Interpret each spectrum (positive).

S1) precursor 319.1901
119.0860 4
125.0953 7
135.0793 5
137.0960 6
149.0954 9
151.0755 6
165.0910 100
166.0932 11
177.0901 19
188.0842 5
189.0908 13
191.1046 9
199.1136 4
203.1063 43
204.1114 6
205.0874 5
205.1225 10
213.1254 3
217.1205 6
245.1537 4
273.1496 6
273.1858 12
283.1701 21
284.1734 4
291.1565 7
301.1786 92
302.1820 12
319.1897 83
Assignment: Composition C19H27O4+; not identified further. Estimated probability 1.00. Eluted at 4.6 min.
Fragment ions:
119.0860 C9H11+
125.0953 C8H13O+ (loss of C11H14O3)
135.0793 C9H11O+ (loss of C10H16O3)
137.0960 C9H13O+ (loss of C10H14O3)
149.0954 C10H13O+ (loss of C9H14O3)
151.0755 C9H11O2+ (loss of C10H16O2)
165.0910 C10H13O2+ (loss of C9H14O2)
177.0901 C11H13O2+ (loss of C8H14O2)
189.0908 C12H13O2+ (loss of C7H14O2)
203.1063 C13H15O2+ (loss of C6H12O2)
205.1225 C13H17O2+ (loss of C6H10O2)
245.1537 C16H21O2+ (loss of C3H6O2)
283.1701 C19H23O2+ (loss of 2 H2O)
301.1786 C19H25O3+ (loss of H2O)
319.1897 C19H27O4+ precursor

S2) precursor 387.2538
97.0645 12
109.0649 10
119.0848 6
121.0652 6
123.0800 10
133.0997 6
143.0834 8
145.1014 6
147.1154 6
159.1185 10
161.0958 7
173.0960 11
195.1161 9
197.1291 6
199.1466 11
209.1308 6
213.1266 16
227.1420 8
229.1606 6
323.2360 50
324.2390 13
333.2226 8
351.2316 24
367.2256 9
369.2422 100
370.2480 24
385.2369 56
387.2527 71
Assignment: C24H35O4+; most likely C24H34O4 as [M+H]+. No structure assigned. Estimated probability 0.93. Eluted at 4.7 min.
Ranked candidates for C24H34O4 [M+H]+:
3,12-Dioxochol-4-en-24-oic Acid, CC(CCC(=O)O)C1CCC2C3CCC4=CC(=O)CCC4(C)C3CC(=O)C12C, p=40%
CC12CCC(=O)C=C1CCC1C2CCC2(C)C1C1CCC1C2(O)CCC(=O)O, p=3%
something else, p=57%
Fragment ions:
97.0645 C6H9O+
109.0649 C7H9O+
119.0848 C9H11+
121.0652 C8H9O+
123.0800 C8H11O+
145.1014 C11H13+
161.0958 C11H13O+
173.0960 C12H13O+
195.1161 C15H15+ (loss of C9H20O4)
213.1266 C15H17O+ (loss of C9H18O3)
227.1420 C16H19O+ (loss of C8H16O3)
323.2360 C23H31O+ (loss of CH2O2 + H2O)
351.2316 C24H31O2+ (loss of 2 H2O)
369.2422 C24H33O3+ (loss of H2O)
387.2527 C24H35O4+ precursor

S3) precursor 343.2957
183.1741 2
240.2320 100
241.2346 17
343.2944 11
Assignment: Composition C19H39N2O3+; not identified further. Likely class: Carboxylic acids and derivatives. Estimated probability 1.00. Eluted at 4.6 min.
Fragment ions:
240.2320 C15H30NO+ (loss of C4H9NO2)
343.2944 C19H39N2O3+ precursor

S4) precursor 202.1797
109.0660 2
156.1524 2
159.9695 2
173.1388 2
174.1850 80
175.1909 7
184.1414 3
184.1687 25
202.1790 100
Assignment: C11H24NO2+; most likely C11H23NO2 as [M+H]+. No structure assigned. Estimated probability 0.96. Eluted at 4.4 min.
Ranked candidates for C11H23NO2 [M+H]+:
CCCCCCCCN(C=O)CCO (in silico), p=18%
something else, p=82%
Fragment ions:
174.1850 C10H24NO+ (loss of CO)
184.1687 C11H22NO+ (loss of H2O)
202.1790 C11H24NO2+ precursor

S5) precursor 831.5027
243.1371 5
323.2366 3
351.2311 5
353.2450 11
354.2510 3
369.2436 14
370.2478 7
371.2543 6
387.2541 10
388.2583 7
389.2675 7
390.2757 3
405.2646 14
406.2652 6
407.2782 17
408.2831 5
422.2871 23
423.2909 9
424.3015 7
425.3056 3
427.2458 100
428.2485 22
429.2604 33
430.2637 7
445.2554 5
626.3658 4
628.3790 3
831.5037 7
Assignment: Composition C48H72NaO10+; not identified further. Likely class: Steroids and steroid derivatives. Estimated probability 0.91. Eluted at 4.4 min.
Fragment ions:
243.1371 C16H19O2+
351.2311 C24H31O2+
353.2450 C22H34NaO2+
371.2543 C22H36NaO3+
387.2541 C24H35O4+
389.2675 C24H37O4+
405.2646 C24H37O5+
407.2782 C24H39O5+
429.2604 C24H38NaO5+
831.5037 C48H72NaO10+ precursor

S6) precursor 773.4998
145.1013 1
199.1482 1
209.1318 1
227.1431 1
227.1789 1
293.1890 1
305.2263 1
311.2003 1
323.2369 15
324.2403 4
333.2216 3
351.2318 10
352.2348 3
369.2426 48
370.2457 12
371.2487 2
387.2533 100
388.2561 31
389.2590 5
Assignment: Composition C48H69O8+; not identified further. Likely class: Steroids and steroid derivatives. Estimated probability 0.93. Eluted at 4.7 min.
Fragment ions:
323.2369 C23H31O+
351.2318 C24H31O2+
369.2426 C24H33O3+
387.2533 C24H35O4+

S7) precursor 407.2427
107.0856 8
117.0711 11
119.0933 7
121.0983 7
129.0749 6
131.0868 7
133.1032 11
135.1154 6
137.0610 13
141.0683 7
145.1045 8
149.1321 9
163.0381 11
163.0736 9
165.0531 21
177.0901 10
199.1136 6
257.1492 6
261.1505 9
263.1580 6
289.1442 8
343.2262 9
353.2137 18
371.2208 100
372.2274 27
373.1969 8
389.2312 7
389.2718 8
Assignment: Composition C23H35O6+; not identified further. Estimated probability 0.99. Eluted at 4.7 min.
Ranked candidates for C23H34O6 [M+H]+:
Strophanthidol, CC12CCC3C(CCC4(O)CC(O)CCC34CO)C1(O)CCC2C1=CC(=O)OC1, p=19%
Sporotricale, COc1cc(O)cc2c1C(=O)OC2CCCCCCCCCC(=O)CCC(C)O, p=5%
12beta-hydroxycoroglaucigenin, CC12C(O)CC3C(CCC4CC(O)CCC43CO)C1(O)CCC2C1=CC(=O)OC1, p=3%
something else, p=73%
Fragment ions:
107.0856 C8H11+
149.1321 C11H17+
163.0381 C9H7O3+
177.0901 C11H13O2+
289.1442 C17H21O4+ (loss of C6H14O2)
343.2262 C22H31O3+ (loss of CH2O2 + H2O)
371.2208 C23H31O4+ (loss of 2 H2O)
372.2274 C23H32O4+•
389.2312 C23H33O5+ (loss of H2O)

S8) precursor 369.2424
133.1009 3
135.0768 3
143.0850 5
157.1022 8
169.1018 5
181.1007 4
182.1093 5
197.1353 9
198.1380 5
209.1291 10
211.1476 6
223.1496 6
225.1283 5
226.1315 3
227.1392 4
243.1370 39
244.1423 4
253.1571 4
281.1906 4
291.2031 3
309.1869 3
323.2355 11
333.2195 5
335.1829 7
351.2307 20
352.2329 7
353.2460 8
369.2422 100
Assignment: Composition C24H33O3+; not identified further. Likely class: Steroids and steroid derivatives. May be an in-source fragment. Estimated probability 1.00. Eluted at 4.4 min.
Fragment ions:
133.1009 C10H13+
143.0850 C11H11+
169.1018 C13H13+
181.1007 C14H13+ (loss of C10H20O3)
182.1093 C14H14+•
211.1476 C16H19+ (loss of C8H14O3)
243.1370 C16H19O2+ (loss of C8H14O)
253.1571 C18H21O+ (loss of C6H12O2)
281.1906 C20H25O+ (loss of C4H8O2)
323.2355 C23H31O+ (loss of CH2O2)
333.2195 C24H29O+ (loss of 2 H2O)
351.2307 C24H31O2+ (loss of H2O)
369.2422 C24H33O3+ precursor

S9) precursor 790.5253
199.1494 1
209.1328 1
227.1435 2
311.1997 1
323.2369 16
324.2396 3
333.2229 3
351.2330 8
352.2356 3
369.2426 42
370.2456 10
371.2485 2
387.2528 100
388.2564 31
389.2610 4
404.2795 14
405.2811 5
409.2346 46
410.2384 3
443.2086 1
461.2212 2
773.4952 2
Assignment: Composition C48H72NO8+; not identified further. Another ion of the same compound would help confirm this. Estimated probability 0.92. Eluted at 4.7 min.
Fragment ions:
323.2369 C23H31O+
369.2426 C24H33O3+
387.2528 C24H35O4+
404.2795 C24H38NO4+
409.2346 C26H33O4+

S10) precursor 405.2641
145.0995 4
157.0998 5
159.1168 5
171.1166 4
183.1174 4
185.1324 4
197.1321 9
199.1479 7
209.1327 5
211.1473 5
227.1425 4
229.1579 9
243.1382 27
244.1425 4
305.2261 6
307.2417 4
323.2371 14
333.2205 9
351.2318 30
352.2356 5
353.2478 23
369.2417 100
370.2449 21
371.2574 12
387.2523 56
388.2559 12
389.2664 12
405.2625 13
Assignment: [M+H]+ of C24H36O5. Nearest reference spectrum 3a-7,12-diketo-cholanic-acid, C(CC(=O)O)C(C)C1CCC2C3C(=O)CC4CC(O)CCC4(C)C3CC(=O)C12C; the fit is partial, so an isomer is as likely. Alternative with the same formula: CC(CCC(=O)O)C1CCC2C3C(=O)C(=O)C4CC(O)CCC4(C)C3CCC12C. Class: Lipids and lipid-like molecules > Steroids and steroid derivatives. Eluted at 4.4 min.
Fragment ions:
185.1324 C14H17+
197.1321 C15H17+
199.1479 C15H19+
211.1473 C16H19+ (loss of C8H18O5)
243.1382 C16H19O2+ (loss of C8H18O3)
305.2261 C23H29+ (loss of CH8O5)
323.2371 C23H31O+ (loss of CH6O4)
333.2205 C24H29O+ (loss of H8O4)
351.2318 C24H31O2+ (loss of 3 H2O)
369.2417 C24H33O3+ (loss of 2 H2O)
387.2523 C24H35O4+ (loss of H2O)
405.2625 C24H37O5+ precursor

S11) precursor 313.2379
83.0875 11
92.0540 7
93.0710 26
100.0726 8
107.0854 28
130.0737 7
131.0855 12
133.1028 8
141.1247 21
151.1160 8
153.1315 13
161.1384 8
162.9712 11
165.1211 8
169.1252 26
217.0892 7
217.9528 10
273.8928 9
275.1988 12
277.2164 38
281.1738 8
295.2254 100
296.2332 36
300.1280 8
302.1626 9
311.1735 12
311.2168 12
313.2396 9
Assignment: Composition C18H33O4+; not identified further. Estimated probability 0.92. Eluted at 4.5 min.
Fragment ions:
107.0854 C8H11+
131.0855 C10H11+ (loss of C8H22O4)
277.2164 C18H29O2+ (loss of 2 H2O)
295.2254 C18H31O3+ (loss of H2O)
313.2396 C18H33O4+ precursor

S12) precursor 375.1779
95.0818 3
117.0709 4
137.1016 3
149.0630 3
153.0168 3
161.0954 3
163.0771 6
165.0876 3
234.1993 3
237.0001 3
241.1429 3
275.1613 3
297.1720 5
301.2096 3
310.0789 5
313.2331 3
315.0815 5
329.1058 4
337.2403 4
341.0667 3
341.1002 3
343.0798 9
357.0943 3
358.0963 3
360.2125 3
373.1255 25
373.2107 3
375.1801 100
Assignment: Not annotated. Eluted at 4.4 min.

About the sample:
Organism: Homo sapiens
Mass spectrometer: maXis
Study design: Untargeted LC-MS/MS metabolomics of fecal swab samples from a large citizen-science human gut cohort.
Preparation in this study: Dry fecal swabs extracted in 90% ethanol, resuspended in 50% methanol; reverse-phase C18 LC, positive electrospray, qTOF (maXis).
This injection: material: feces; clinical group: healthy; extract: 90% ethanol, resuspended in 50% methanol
Project: AmericanGut3K dataset
Repository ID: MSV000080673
